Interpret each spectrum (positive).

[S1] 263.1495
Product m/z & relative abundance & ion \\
55.055 & 33 & C4H7+ \\
83.086 & 22 & C6H11+ \\
97.101 & 69 & C7H13+ \\
99.044 & 25 & C5H7O2+ \\
101.060 & 22 & C5H9O2+ \\
107.086 & 23 & C8H11+ \\
123.081 & 19 & C8H11O+ \\
125.096 & 90 & C8H13O+ \\
127.076 & 18 & C7H11O2+ \\
164.144 & 66 &  \\
171.102 & 27 & C9H15O3+ \\
189.113 & 62 & C9H17O4+ \\
227.128 & 100 & C12H19O4+ \\
245.139 & 49 & C12H21O5+ \\
Identity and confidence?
Ion C12H23O6+; neutral C12H22O6, RDBE 2; structure open. RT = 3.0 min

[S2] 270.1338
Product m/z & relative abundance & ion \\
123.081 & 12 & C8H11O+ \\
125.096 & 15 & C8H13O+ \\
145.101 & 11 & C11H13+ \\
161.096 & 85 & C11H13O+ \\
162.099 & 11 &  \\
179.071 & 20 & C10H11O3+ \\
189.091 & 18 & C12H13O2+ \\
207.102 & 92 & C12H15O3+ \\
208.105 & 15 &  \\
225.139 & 17 &  \\
235.097 & 11 & C13H15O4+ \\
253.143 & 9 &  \\
254.139 & 9 &  \\
270.134 & 100 & precursor \\
What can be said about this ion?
Composition C13H20NO5+; not identified further. RT = 3.0 min

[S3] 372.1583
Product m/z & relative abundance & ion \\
148.051 & 25 & C7H6N3O+ (*Cn1nc2ccccn2c1=O) \\
148.087 & 7 & C8H10N3+ \\
176.082 & 100 & C9H10N3O+ (*CCCn1nc2ccccn2c1=O) \\
177.086 & 9 &  \\
372.159 & 61 & precursor \\
Which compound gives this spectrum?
Best structure, with high confidence: Trazodone, O=c1n(CCCN2CCN(c3cccc(Cl)c3)CC2)nc2ccccn12 (C19H22ClN5O, [M+H]+). RT = 3.2 min.
Chance of each structure for C19H22ClN5O [M+H]+: Trazodone, O=c1n(CCCN2CCN(c3cccc(Cl)c3)CC2)nc2ccccn12, p=1.00; something else, p=0.00

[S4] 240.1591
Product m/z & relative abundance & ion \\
86.060 & 23 & C4H8NO+ \\
87.044 & 12 & C4H7O2+ \\
89.060 & 19 &  \\
95.086 & 13 & C7H11+ \\
105.034 & 25 & C7H5O+ \\
109.065 & 15 & C7H9O+ \\
123.081 & 23 & C8H11O+ \\
149.060 & 16 &  \\
154.123 & 70 & C9H16NO+ \\
166.087 & 20 & C9H12NO2+ \\
194.155 & 34 & C12H20NO+ \\
222.149 & 100 & C13H20NO2+ \\
223.152 & 12 &  \\
240.159 & 68 & precursor \\
Which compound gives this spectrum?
Composition C13H22NO3+; not identified further. RT = 3.3 min

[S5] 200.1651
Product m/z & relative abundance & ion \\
67.055 & 42 & C5H7+ \\
69.070 & 17 & C5H9+ \\
71.049 & 34 & C4H7O+ \\
81.070 & 100 & C6H9+ \\
85.065 & 50 & C5H9O+ \\
95.086 & 85 & C7H11+ \\
97.065 & 17 & C6H9O+ \\
105.070 & 19 & C8H9+ \\
119.086 & 20 & C9H11+ \\
128.951 & 23 &  \\
131.974 & 26 &  \\
147.117 & 56 & C11H15+ \\
165.128 & 40 & C11H17O+ \\
183.138 & 29 & C11H19O2+ \\
What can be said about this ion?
Composition C11H22NO2+; not identified further. RT = 3.5 min

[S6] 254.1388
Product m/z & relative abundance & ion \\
81.070 & 4 &  \\
87.044 & 4 & C4H7O2+ (*CC(C)C(=O)O) \\
109.101 & 3 &  \\
112.076 & 10 &  \\
125.060 & 4 & C7H9O2+ \\
145.101 & 17 & C11H13+ \\
163.075 & 20 & C10H11O2+ \\
167.086 & 27 &  \\
173.096 & 8 & C12H13O+ \\
191.107 & 98 & C12H15O2+ \\
192.110 & 15 &  \\
219.102 & 100 & C13H15O3+ \\
220.105 & 14 &  \\
254.139 & 50 & precursor \\
Which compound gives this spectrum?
Best structure, with high confidence: Ibuprofen carboxy acid, CC(Cc1ccc(C(C)C(=O)O)cc1)C(=O)O (C13H16O4, [M+NH4]+). RT = 3.5 min.
Chance of each structure for C13H16O4 [M+NH4]+: Ibuprofen carboxy acid, CC(Cc1ccc(C(C)C(=O)O)cc1)C(=O)O, p=0.90; something else, p=0.10

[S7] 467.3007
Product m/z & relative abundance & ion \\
81.070 & 10 & C6H9+ \\
85.065 & 100 & C5H9O+ \\
95.086 & 10 & C7H11+ \\
99.044 & 11 & C5H7O2+ \\
99.081 & 32 & C6H11O+ \\
111.081 & 77 & C7H11O+ \\
119.086 & 13 & C9H11+ \\
125.060 & 11 & C7H9O2+ \\
133.102 & 12 & C10H13+ \\
171.117 & 10 & C13H15+ \\
395.258 & 24 & C26H35O3+ \\
413.269 & 32 & C26H37O4+ \\
414.272 & 12 &  \\
431.280 & 11 & C26H39O5+ \\
Best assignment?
Composition C26H43O7+; not identified further. RT = 3.6 min

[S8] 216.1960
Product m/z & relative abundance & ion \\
55.055 & 28 & C4H7+ \\
57.070 & 32 & C4H9+ \\
80.948 & 37 &  \\
81.070 & 45 & C6H9+ \\
83.086 & 48 & C6H11+ \\
86.097 & 56 & C5H12N+ \\
95.086 & 41 & C7H11+ \\
97.065 & 38 & C6H9O+ \\
97.101 & 45 & C7H13+ \\
107.086 & 34 & C8H11+ \\
121.101 & 28 & C9H13+ \\
132.102 & 33 & C6H14NO2+ \\
163.148 & 100 & C12H19+ \\
181.159 & 47 & C12H21O+ \\
Which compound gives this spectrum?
Composition C12H26NO2+; not identified further. RT = 3.6 min

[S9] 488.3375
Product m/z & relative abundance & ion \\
70.065 & 30 & C4H8N+ \\
81.034 & 9 & C5H5O+ \\
100.076 & 9 & C5H10NO+ \\
121.065 & 15 & C8H9O+ \\
161.096 & 14 & C11H13O+ \\
161.133 & 39 & C12H17+ \\
271.206 & 74 & C19H27O+ \\
272.209 & 13 &  \\
381.279 & 35 & C26H37O2+ \\
382.283 & 9 &  \\
410.306 & 25 & C27H40NO2+ \\
428.316 & 100 & C27H42NO3+ \\
429.320 & 34 &  \\
488.337 & 50 & precursor \\
Which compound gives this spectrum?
Composition C29H46NO5+; not identified further. Likely class: Steroids and steroid derivatives. RT = 4.0 min

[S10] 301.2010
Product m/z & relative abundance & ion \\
67.055 & 45 & C5H7+ \\
81.070 & 93 & C6H9+ \\
95.086 & 100 & C7H11+ \\
109.101 & 66 & C8H13+ \\
119.086 & 21 & C9H11+ \\
121.101 & 30 & C9H13+ \\
123.117 & 27 & C9H15+ \\
133.102 & 19 & C10H13+ \\
135.117 & 36 & C10H15+ \\
137.096 & 23 & C9H13O+ \\
201.164 & 95 & C15H21+ \\
219.175 & 77 & C15H23O+ \\
237.185 & 75 & C15H25O2+ \\
265.180 & 24 & C16H25O3+ \\
Which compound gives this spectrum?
Level 3: related to the [M+H]+ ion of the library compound, O=C(O)CCCCCCCCCCC(=O)CCCCC(=O)O, with -CH2 (-14.0157 Da). Ion C16H29O5+, neutral C16H28O5. Likely change: one CH2 fewer (demethylated form or lower homolog). The link is tentative. RT = 4.1 min

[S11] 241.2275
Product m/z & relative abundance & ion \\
55.055 & 4 & C4H7+ \\
57.070 & 6 & C4H9+ \\
61.040 & 15 &  \\
69.070 & 16 & C5H9+ \\
71.086 & 4 & C5H11+ \\
73.040 & 91 & C2H5N2O+ \\
81.070 & 7 & C6H9+ \\
83.086 & 14 & C6H11+ \\
95.086 & 11 & C7H11+ \\
97.101 & 10 & C7H13+ \\
109.101 & 4 & C8H13+ \\
111.117 & 7 & C8H15+ \\
198.222 & 6 & C13H28N+ \\
241.227 & 100 & precursor \\
Which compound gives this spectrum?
Ion C14H29N2O+, likely [M+H]+ of C14H28N2O; structure open. RT = 4.3 min.
Chance of each structure for C14H28N2O [M+H]+: 4-undecylimidazolidin-2-one, CCCCCCCCCCCC1CNC(=O)N1, p=0.08; 5,5-dipentyl-1,3-diazinan-2-one, CCCCCC1(CCCCC)CNC(=O)NC1, p=0.07; 4,5,6-tri(propan-2-yl)-1,3-diazepan-2-one, CC(C)C1CNC(=O)NC(C(C)C)C1C(C)C, p=0.04; CCCCCC1(CCCCC)CCNC(=O)N1 (in silico), p=0.03; something else, p=0.78

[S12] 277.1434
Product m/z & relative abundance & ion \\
67.055 & 12 & C5H7+ \\
80.948 & 14 &  \\
81.070 & 15 & C6H9+ \\
129.070 & 12 & C10H9+ \\
145.065 & 16 & C10H9O+ \\
157.065 & 11 & C11H9O+ \\
167.086 & 11 & C13H11+ \\
171.138 & 54 &  \\
185.133 & 15 & C14H17+ \\
195.117 & 55 & C15H15+ \\
205.102 & 10 & C16H13+ \\
213.128 & 66 & C15H17O+ \\
223.112 & 12 & C16H15O+ \\
277.144 & 100 & precursor \\
Which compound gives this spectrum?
Composition C16H21O4+; not identified further. RT = 4.3 min

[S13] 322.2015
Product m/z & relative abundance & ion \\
51.895 & 6 &  \\
56.040 & 6 &  \\
99.080 & 9 & C6H11O+ \\
107.086 & 8 & C8H11+ \\
113.120 & 7 &  \\
121.101 & 13 & C9H13+ \\
129.019 & 7 & C5H5O4+ \\
138.096 & 9 &  \\
149.977 & 7 &  \\
199.170 & 100 & C12H23O2+ \\
200.173 & 16 &  \\
241.119 & 7 &  \\
277.144 & 8 & C16H21O4+ \\
304.191 & 9 & C18H26NO3+ \\
Which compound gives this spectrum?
Composition C18H28NO4+; not identified further. RT = 4.3 min

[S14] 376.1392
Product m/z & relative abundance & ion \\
105.034 & 11 & C7H5O+ \\
149.024 & 6 & C8H5O3+ \\
149.060 & 100 & C9H9O2+ \\
150.063 & 8 &  \\
155.107 & 4 &  \\
183.102 & 6 & C10H15O3+ \\
193.050 & 65 & C10H9O4+ \\
194.053 & 8 &  \\
Which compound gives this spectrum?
Ion C19H22NO7+, likely [M+NH4]+ of C19H18O7; structure open. RT = 4.3 min

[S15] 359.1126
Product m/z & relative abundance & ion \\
69.070 & 11 & C5H9+ \\
81.070 & 10 & C6H9+ \\
95.085 & 11 & C7H11+ \\
105.034 & 34 & C7H5O+ \\
107.086 & 16 & C8H11+ \\
109.101 & 11 & C8H13+ \\
123.081 & 20 & C8H11O+ \\
135.081 & 9 & C9H11O+ \\
149.060 & 100 & C9H9O2+ \\
150.064 & 9 &  \\
163.075 & 42 & C10H11O2+ \\
193.050 & 64 & C10H9O4+ \\
194.053 & 12 &  \\
277.215 & 8 &  \\
Annotation?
Ion C19H19O7+, likely [M+H]+ of C19H18O7; structure open. RT = 4.4 min

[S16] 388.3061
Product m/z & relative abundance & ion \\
67.055 & 41 & C5H7+ \\
79.054 & 43 & C6H7+ \\
81.034 & 100 & C5H5O+ \\
81.070 & 49 & C6H9+ \\
93.070 & 42 & C7H9+ \\
95.086 & 39 & C7H11+ \\
105.070 & 35 & C8H9+ \\
107.086 & 37 & C8H11+ \\
121.065 & 35 & C8H9O+ \\
121.102 & 32 & C9H13+ \\
195.139 & 49 & C12H19O2+ \\
217.159 & 62 &  \\
235.169 & 40 &  \\
317.248 & 33 & C21H33O2+ \\
Best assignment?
Ion C21H42NO5+, likely [M+NH4]+ of C21H38O5; structure open. RT = 4.5 min

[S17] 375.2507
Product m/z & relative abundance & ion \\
69.070 & 1 & C5H9+ \\
81.070 & 1 &  \\
83.011 & 1 & C2H4NaO2+ \\
90.977 & 1 &  \\
91.891 & 1 &  \\
91.893 & 1 &  \\
105.034 & 1 &  \\
109.065 & 1 & C7H9O+ \\
147.045 & 1 &  \\
163.075 & 1 & C10H11O2+ \\
240.232 & 1 &  \\
315.230 & 17 & C19H32NaO2+ \\
316.233 & 4 &  \\
375.251 & 100 & precursor \\
Best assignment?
Ion C21H36NaO4+, likely [M+Na]+ of C21H36O4; structure open. RT = 4.8 min

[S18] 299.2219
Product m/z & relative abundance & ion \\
81.070 & 18 & C6H9+ \\
83.086 & 13 & C6H11+ \\
89.060 & 20 &  \\
95.086 & 20 & C7H11+ \\
99.081 & 18 & C6H11O+ \\
109.101 & 22 & C8H13+ \\
119.086 & 15 & C9H11+ \\
137.096 & 16 & C9H13O+ \\
147.117 & 12 & C11H15+ \\
151.112 & 20 & C10H15O+ \\
227.143 & 20 &  \\
263.201 & 55 & C17H27O2+ \\
281.211 & 100 & C17H29O3+ \\
282.215 & 19 &  \\
Which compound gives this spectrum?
Ion C17H31O4+, likely [M+H]+ of C17H30O4; structure open. RT = 4.9 min

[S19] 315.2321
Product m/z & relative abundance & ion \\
71.086 & 88 & C5H11+ \\
81.070 & 26 & C6H9+ \\
83.086 & 27 & C6H11+ \\
91.892 & 24 &  \\
95.086 & 21 & C7H11+ \\
97.065 & 28 & C6H9O+ \\
99.081 & 74 & C6H11O+ \\
123.117 & 21 & C9H15+ \\
133.101 & 21 & C10H13+ \\
147.117 & 24 & C11H15+ \\
149.060 & 100 & C9H9O2+ \\
169.049 & 54 &  \\
275.210 & 41 &  \\
281.211 & 30 &  \\
Best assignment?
Composition C21H31O2+; not identified further. RT = 4.9 min

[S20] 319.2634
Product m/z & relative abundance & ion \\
67.055 & 84 & C5H7+ \\
79.054 & 25 & C6H7+ \\
81.070 & 100 & C6H9+ \\
93.070 & 48 & C7H9+ \\
95.049 & 21 &  \\
95.086 & 82 & C7H11+ \\
107.086 & 33 & C8H11+ \\
109.101 & 40 & C8H13+ \\
113.060 & 58 &  \\
119.086 & 25 & C9H11+ \\
121.101 & 40 & C9H13+ \\
123.117 & 27 & C9H15+ \\
131.086 & 21 & C10H11+ \\
135.117 & 22 & C10H15+ \\
What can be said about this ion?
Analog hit: FA 20:3 | [M+H-H2O]+ | delta +30.0106 | +CH2O. That gives C21H35O2+. The link is tentative. RT = 5.0 min

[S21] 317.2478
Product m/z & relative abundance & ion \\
67.055 & 24 & C5H7+ \\
69.070 & 15 & C5H9+ \\
79.055 & 12 & C6H7+ \\
81.034 & 100 & C5H5O+ \\
81.070 & 36 & C6H9+ \\
83.086 & 15 & C6H11+ \\
93.070 & 17 & C7H9+ \\
95.049 & 18 & C6H7O+ \\
95.086 & 21 & C7H11+ \\
109.101 & 20 & C8H13+ \\
121.101 & 16 & C9H13+ \\
133.102 & 14 & C10H13+ \\
193.123 & 14 & C12H17O2+ \\
317.248 & 36 & precursor \\
Annotation?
Composition C21H33O2+; not identified further. RT = 5.2 min.
Chance of each structure for C21H32O2 [M+H]+: CCCCCC(=O)C=CC=CCCCCCCCc1ccco1 (in silico), p=0.11; something else, p=0.89

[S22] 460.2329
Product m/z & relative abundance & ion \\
64.978 & 8 &  \\
90.977 & 8 &  \\
105.034 & 60 & C7H5O+ \\
117.070 & 10 & C9H9+ \\
119.086 & 100 & C9H11+ \\
135.081 & 31 & C9H11O+ \\
149.060 & 68 & C9H9O2+ \\
155.086 & 10 & C12H11+ \\
165.092 & 17 & C10H13O2+ \\
169.101 & 25 & C13H13+ \\
233.118 & 46 & C14H17O3+ \\
234.120 & 9 &  \\
251.127 & 40 & C14H19O4+ \\
277.144 & 43 & C16H21O4+ \\
Best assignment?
Ion C25H34NO7+, likely [M+NH4]+ of C25H30O7; structure open. RT = 5.3 min

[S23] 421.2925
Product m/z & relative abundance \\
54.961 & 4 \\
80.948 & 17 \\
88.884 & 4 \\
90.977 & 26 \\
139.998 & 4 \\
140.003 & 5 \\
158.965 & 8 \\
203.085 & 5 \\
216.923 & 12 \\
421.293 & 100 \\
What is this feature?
Unassigned. RT = 5.4 min

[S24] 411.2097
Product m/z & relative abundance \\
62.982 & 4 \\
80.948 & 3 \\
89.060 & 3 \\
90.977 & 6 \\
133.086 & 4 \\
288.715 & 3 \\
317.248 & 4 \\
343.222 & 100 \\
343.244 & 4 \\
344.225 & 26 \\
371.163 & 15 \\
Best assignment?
No annotation. RT = 5.7 min

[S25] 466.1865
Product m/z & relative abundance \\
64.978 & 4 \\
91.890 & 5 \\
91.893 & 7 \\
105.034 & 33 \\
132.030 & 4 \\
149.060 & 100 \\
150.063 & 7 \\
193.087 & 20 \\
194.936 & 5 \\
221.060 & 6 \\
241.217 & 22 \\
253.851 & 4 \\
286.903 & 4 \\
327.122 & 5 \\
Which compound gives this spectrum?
Not annotated. RT = 5.8 min

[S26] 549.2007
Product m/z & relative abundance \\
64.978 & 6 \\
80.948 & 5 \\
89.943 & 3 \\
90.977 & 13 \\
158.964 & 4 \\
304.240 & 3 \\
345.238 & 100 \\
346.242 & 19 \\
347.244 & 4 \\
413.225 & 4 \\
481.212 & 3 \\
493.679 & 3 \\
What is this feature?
No annotation. RT = 6.0 min

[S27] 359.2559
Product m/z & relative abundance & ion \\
65.087 & 6 &  \\
81.070 & 6 & C6H9+ \\
90.977 & 10 &  \\
91.892 & 8 &  \\
105.034 & 17 & C7H5O+ \\
154.831 & 8 &  \\
159.011 & 6 &  \\
163.076 & 79 & C10H11O2+ \\
303.817 & 7 &  \\
311.351 & 7 &  \\
352.798 & 7 &  \\
359.256 & 100 & precursor \\
What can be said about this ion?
Composition C21H36NaO3+; not identified further. This ion alone may not settle the call. RT = 6.1 min

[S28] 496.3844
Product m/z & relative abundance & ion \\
57.070 & 34 & C4H9+ \\
59.050 & 17 & C3H7O+ \\
71.086 & 30 & C5H11+ \\
85.101 & 24 & C6H13+ \\
87.044 & 21 & C4H7O2+ \\
89.060 & 51 & C4H9O2+ \\
103.039 & 100 & C4H7O3+ \\
131.071 & 19 & C6H11O3+ \\
133.086 & 24 & C6H13O3+ \\
136.063 & 22 &  \\
177.113 & 13 & C8H17O4+ \\
191.092 & 13 & C8H15O5+ \\
297.155 & 15 & C12H25O8+ \\
343.222 & 33 &  \\
Best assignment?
Ion C25H54NO8+, likely [M+NH4]+ of C25H50O8; structure open. RT = 6.1 min.
Chance of each structure for C25H50O8 [M+NH4]+: CCCCCCCCCCCCCOCCOCCOCCOCCOCCOCC(=O)O, p=0.09; CCCCCCCCCCCCCOC(=O)COCCOCCOCCOCCOCCO (in silico), p=0.03; something else, p=0.88

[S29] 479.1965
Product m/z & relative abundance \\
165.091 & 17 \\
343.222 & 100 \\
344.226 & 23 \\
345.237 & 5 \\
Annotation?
Unassigned. RT = 6.1 min

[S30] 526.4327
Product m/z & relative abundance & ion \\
57.070 & 11 & C4H9+ \\
71.086 & 9 & C5H11+ \\
85.101 & 7 & C6H13+ \\
89.060 & 100 &  \\
90.063 & 4 &  \\
133.086 & 64 &  \\
134.090 & 4 &  \\
177.112 & 14 &  \\
239.149 & 3 &  \\
283.175 & 3 &  \\
327.202 & 25 & C14H31O8+ \\
328.205 & 4 &  \\
What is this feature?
Ion C27H60NO8+, likely [M+NH4]+ of C27H56O8; structure open. RT = 6.3 min.
Chance of each structure for C27H56O8 [M+NH4]+: CCCCCCCCCCCCCOCCOCCOCCOCCOCCOCCOCCO, p=0.19; CCCCCCCCCCCC(C)OCCOCCOCCOCCOCCOCCOCCO (in silico), p=0.10; something else, p=0.71

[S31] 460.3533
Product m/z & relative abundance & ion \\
70.065 & 18 & C4H8N+ \\
80.050 & 8 & C5H6N+ \\
81.070 & 8 & C6H9+ \\
90.977 & 9 &  \\
91.892 & 15 &  \\
119.086 & 100 & C9H11+ \\
120.089 & 8 &  \\
120.988 & 9 &  \\
135.081 & 28 & C9H11O+ \\
221.092 & 44 & C11H13N2O3+ \\
222.095 & 8 &  \\
443.327 & 62 & C27H43N2O3+ \\
444.331 & 15 &  \\
460.355 & 19 & precursor \\
Which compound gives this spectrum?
Composition C27H46N3O3+; not identified further. RT = 6.3 min

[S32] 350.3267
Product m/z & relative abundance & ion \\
57.070 & 6 & C4H9+ \\
71.086 & 4 &  \\
85.101 & 4 &  \\
89.060 & 85 &  \\
90.977 & 4 &  \\
107.070 & 3 &  \\
133.086 & 15 &  \\
151.097 & 100 & C6H15O4+ \\
152.100 & 7 &  \\
335.295 & 5 &  \\
Best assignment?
Ion C19H44NO4+, likely [M+NH4]+ of C19H40O4; structure open. RT = 6.4 min.
Chance of each structure for C19H40O4 [M+NH4]+: 2-[2-(2-tridecoxyethoxy)ethoxy]ethanol, CCCCCCCCCCCCCOCCOCCOCCO, p=0.50; 2-[2-(2-tridecan-2-yloxyethoxy)ethoxy]ethanol, CCCCCCCCCCCC(C)OCCOCCOCCO, p=0.09; something else, p=0.41

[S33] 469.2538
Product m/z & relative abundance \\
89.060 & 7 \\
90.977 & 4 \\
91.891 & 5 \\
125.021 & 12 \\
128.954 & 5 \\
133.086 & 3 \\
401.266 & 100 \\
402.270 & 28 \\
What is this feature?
Unassigned. RT = 6.6 min

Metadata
Organism or sample type: Homo sapiens
Instrument: Q Exactive
Study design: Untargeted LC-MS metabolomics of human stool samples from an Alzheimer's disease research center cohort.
Material: stool
Study: U19 Stanford ADRC Samples
Keywords: metabolomics, stool samples
